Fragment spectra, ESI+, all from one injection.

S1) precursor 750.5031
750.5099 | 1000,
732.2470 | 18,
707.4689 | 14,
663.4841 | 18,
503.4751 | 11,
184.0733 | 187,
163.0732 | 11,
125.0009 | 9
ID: Lipid: PC 34:6 (C42H72NO8P, [M+H]+). Sum composition; the individual chains are not resolved. RT 4.8 min.
Peak assignments: m/z 125.0009 C2H6O4P+; m/z 184.0733 C5H15NO4P+; m/z 707.4689 C40H68O8P+ (loss of C2H5N); m/z 750.5099 C42H73NO8P+ precursor

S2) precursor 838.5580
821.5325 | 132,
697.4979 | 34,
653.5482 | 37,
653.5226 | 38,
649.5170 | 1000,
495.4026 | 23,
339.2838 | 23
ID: Lipid: PG 40:7 (C46H77O10P, [M+NH4]+). RT 5.3 min.
Peak assignments: m/z 821.5325 C46H78O10P+ (loss of NH3)

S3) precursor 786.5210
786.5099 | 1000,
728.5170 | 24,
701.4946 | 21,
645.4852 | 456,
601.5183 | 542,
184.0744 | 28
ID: PS 36:3, C42H76NO10P, [M+H]+; phosphatidylserine by its class-specific fragments. RT 5.4 min.
Peak assignments: m/z 601.5183 C39H69O4+ (loss of C3H8NO6P); m/z 645.4852 C36H70O7P+ (loss of C6H7NO3); m/z 728.5170 C40H75NO8P+ (loss of C2H2O2)

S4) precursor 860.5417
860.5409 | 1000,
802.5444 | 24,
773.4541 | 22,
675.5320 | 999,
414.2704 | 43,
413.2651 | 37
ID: PS 42:8, C48H78NO10P, [M+H]+; phosphatidylserine by its class-specific fragments. RT 5.4 min.

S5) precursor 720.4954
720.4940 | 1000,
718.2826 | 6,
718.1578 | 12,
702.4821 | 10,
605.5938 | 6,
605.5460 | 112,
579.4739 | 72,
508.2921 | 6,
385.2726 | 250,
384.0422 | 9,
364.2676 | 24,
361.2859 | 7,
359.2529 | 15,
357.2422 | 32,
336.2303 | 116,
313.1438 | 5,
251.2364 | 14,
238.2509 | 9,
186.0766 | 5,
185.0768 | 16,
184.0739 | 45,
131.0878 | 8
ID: The ion is C41H71NO7P+. RT 5.9 min.
Peak assignments: m/z 184.0739 C5H15NO4P+; m/z 251.2364 C17H31O+; m/z 702.4821 C41H69NO6P+ (loss of H2O); m/z 720.4940 C41H71NO7P+ precursor

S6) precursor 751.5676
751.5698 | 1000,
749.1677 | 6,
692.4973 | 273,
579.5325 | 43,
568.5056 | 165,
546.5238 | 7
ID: Lipid SM 36:2;O2 (C41H81N2O6P, [M+Na]+); chains and positions are not fixed. RT 6.1 min.
Peak assignments: m/z 692.4973 C38H72NNaO6P+ (loss of C3H9N); m/z 751.5698 C41H81N2NaO6P+ precursor

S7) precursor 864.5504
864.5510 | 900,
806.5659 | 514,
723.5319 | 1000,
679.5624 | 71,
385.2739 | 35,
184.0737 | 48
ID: Lipid: PE 46:12 (C51H78NO8P, [M+H]+). RT 6.1 min.

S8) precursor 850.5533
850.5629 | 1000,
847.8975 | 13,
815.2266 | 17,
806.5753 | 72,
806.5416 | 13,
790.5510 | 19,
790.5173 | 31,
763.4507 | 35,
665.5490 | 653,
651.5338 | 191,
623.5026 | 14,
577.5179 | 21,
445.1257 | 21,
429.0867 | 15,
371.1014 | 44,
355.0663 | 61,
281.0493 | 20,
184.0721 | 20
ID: phosphatidylserine; PS 41:6; C47H80NO10P; [M+H]+. Sum composition; the individual chains are not resolved. RT 6.1 min.
Peak assignments: m/z 763.4507 C42H68O10P+ (loss of C5H13N); m/z 850.5629 C47H81NO10P+ precursor

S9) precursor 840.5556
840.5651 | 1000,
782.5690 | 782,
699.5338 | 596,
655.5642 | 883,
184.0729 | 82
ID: Precursor ion composition C49H79NO8P+; no structure assigned. RT 6.4 min.
Peak assignments: m/z 184.0729 C5H15NO4P+; m/z 655.5642 C43H75O4+ (loss of C6H4NO4P); m/z 699.5338 C47H71O4+ (loss of C2H8NO4P)

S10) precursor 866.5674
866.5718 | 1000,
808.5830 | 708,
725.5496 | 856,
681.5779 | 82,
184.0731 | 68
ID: The ion is C51H81NO8P+. Likely class: Glycerophospholipids. RT 6.5 min.
Peak assignments: m/z 184.0731 C5H15NO4P+; m/z 725.5496 C49H73O4+ (loss of C2H8NO4P); m/z 866.5718 C51H81NO8P+ precursor

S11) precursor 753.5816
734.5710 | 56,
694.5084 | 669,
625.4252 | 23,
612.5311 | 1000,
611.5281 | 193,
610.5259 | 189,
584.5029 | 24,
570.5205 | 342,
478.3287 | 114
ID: Ion C41H83N2NaO6P+, likely [M+Na]+ of C41H83N2O6P; structure open. RT 6.6 min.

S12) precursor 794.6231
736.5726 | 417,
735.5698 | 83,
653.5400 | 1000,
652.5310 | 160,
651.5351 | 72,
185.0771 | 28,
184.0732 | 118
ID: Unknown. RT 6.7 min.

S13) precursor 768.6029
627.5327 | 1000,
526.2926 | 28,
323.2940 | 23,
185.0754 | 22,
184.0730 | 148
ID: No confident match or formula. RT 6.7 min.

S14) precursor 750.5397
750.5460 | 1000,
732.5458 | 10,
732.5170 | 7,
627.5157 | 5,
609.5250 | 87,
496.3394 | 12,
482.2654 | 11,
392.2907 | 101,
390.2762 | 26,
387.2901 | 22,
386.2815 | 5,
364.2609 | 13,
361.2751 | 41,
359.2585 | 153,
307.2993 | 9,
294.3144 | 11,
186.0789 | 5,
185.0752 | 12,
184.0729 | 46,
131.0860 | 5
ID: The ion is C43H77NO7P+. RT 7.0 min.
Peak assignments: m/z 184.0729 C5H15NO4P+; m/z 294.3144 C20H40N+; m/z 307.2993 C21H39O+; m/z 359.2585 C23H35O3+; m/z 361.2751 C23H37O3+; m/z 387.2901 C25H39O3+; m/z 392.2907 C20H43NO4P+; m/z 482.2654 C25H41NO6P+; m/z 496.3394 C24H51NO7P+; m/z 609.5250 C41H69O3+ (loss of C2H8NO4P); m/z 750.5460 C43H77NO7P+ precursor

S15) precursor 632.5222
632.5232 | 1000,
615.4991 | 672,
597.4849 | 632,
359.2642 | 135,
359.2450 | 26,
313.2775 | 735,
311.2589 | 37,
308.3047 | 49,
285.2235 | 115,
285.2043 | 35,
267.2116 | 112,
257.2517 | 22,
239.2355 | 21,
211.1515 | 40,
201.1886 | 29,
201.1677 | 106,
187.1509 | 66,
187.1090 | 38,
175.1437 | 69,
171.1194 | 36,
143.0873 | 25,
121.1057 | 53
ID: The ion is C39H70NO5+. Likely class: Glycerolipids. RT 7.2 min.
Peak assignments: m/z 267.2116 C20H27+; m/z 285.2043 C16H29O4+; m/z 285.2235 C20H29O+; m/z 311.2589 C19H35O3+; m/z 597.4849 C39H65O4+ (loss of H2O + NH3); m/z 615.4991 C39H67O5+ (loss of NH3); m/z 632.5232 C39H70NO5+ precursor

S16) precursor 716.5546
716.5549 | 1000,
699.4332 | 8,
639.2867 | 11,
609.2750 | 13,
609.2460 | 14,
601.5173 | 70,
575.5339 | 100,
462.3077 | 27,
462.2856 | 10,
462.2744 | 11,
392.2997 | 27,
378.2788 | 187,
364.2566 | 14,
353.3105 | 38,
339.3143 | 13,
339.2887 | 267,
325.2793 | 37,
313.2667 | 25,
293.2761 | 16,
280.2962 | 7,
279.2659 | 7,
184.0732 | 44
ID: The ion is C40H79NO7P+. RT 7.4 min.
Peak assignments: m/z 184.0732 C5H15NO4P+; m/z 339.2887 C21H39O3+; m/z 601.5173 C39H69O4+ (loss of CH10NO3P); m/z 716.5549 C40H79NO7P+ precursor

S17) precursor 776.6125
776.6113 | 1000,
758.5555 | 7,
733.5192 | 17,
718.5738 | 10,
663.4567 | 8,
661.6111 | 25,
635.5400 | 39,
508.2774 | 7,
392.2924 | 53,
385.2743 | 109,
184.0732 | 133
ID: Lipid: PC 35:0 (C43H86NO8P, [M+H]+). RT 7.6 min.
Peak assignments: m/z 184.0732 C5H15NO4P+; m/z 635.5400 C36H76O6P+ (loss of C7H11NO2); m/z 718.5738 C40H81NO7P+ (loss of C3H6O); m/z 776.6113 C43H87NO8P+ precursor

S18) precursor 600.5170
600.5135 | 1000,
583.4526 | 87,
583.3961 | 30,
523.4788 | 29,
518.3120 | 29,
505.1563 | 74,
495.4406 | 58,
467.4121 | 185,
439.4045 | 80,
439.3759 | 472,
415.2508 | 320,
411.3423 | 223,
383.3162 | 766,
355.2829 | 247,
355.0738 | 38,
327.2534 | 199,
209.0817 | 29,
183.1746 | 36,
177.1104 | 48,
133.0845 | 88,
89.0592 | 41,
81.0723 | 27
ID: Precursor ion composition C35H70NO6+; no structure assigned. RT 7.8 min.
Peak assignments: m/z 183.1746 C12H23O+; m/z 327.2534 C19H35O4+; m/z 355.2829 C21H39O4+; m/z 383.3162 C23H43O4+; m/z 439.3759 C27H51O4+ (loss of C8H19NO2); m/z 495.4406 C31H59O4+ (loss of C4H11NO2); m/z 600.5135 C35H70NO6+ precursor

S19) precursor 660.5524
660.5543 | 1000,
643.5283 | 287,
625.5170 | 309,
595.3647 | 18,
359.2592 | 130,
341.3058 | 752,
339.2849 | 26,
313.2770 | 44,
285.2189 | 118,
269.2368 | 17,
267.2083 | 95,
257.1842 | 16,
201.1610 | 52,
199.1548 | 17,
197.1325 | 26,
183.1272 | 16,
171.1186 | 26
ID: [M+NH4]+ of DG 18:0_20:5, C41H70O5 (rule-based lipid annotation). Double-bond positions are not determined. RT 7.8 min.
Peak assignments: m/z 341.3058 C21H41O3+; m/z 359.2592 C23H35O3+; m/z 625.5170 C41H69O4+ (loss of H2O + NH3); m/z 643.5283 C41H71O5+ (loss of NH3); m/z 660.5543 C41H74NO5+ precursor

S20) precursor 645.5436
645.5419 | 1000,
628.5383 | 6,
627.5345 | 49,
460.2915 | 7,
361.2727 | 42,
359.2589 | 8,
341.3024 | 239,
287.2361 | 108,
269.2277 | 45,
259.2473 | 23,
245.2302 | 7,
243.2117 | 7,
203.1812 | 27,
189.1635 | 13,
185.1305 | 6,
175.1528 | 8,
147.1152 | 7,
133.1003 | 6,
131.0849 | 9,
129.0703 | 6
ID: The ion is C41H73O5+. RT 8.1 min.
Peak assignments: m/z 189.1635 C14H21+; m/z 203.1812 C15H23+; m/z 269.2277 C20H29+; m/z 287.2361 C20H31O+; m/z 341.3024 C21H41O3+; m/z 361.2727 C23H37O3+; m/z 627.5345 C41H71O4+ (loss of H2O); m/z 645.5419 C41H73O5+ precursor

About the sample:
Sample metadata: run type: pooled QC
Title: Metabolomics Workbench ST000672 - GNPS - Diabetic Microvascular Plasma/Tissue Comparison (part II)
